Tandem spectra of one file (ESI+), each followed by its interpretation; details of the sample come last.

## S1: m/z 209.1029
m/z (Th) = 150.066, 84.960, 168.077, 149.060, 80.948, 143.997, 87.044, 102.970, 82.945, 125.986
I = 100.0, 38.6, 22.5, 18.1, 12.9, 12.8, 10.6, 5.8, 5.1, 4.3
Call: No annotation. RT = 3.5 min

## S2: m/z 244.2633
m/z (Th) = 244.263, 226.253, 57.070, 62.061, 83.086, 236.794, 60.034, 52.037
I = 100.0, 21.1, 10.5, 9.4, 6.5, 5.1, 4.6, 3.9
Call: Ion formula C15H34NO+; adduct and structure open. RT = 3.5 min.
Possible structures for C15H33NO [M+H]+ (probability): 0.11 2-(11-methyldodecylamino)ethanol, CC(C)CCCCCCCCCCNCCO | 0.06 laurixamine, CCCCCCCCCCCCOCCCN | 0.05 4-amino-3-methyltetradecan-5-ol, CCCCCCCCCC(O)C(N)C(C)CC | 0.05 N-ethyl-5-(2-ethylhexoxy)pentan-1-amine, CCCCC(CC)COCCCCCNCC | 0.73 none of these

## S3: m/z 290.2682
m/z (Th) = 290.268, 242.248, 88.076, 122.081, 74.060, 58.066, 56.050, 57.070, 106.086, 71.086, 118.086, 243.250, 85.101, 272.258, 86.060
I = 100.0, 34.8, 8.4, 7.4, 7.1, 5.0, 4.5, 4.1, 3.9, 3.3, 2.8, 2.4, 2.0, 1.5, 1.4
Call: Ion formula C16H36NO3+; adduct and structure open. Likely class: Organonitrogen compounds. RT = 3.5 min

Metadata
Source given for the study: environmental samples
Mass spectrometer: Q Exactive
Preparation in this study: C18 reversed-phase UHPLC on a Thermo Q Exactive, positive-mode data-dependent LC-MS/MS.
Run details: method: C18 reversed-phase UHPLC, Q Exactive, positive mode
Dataset: EMP 500 Metabolomics
Tags: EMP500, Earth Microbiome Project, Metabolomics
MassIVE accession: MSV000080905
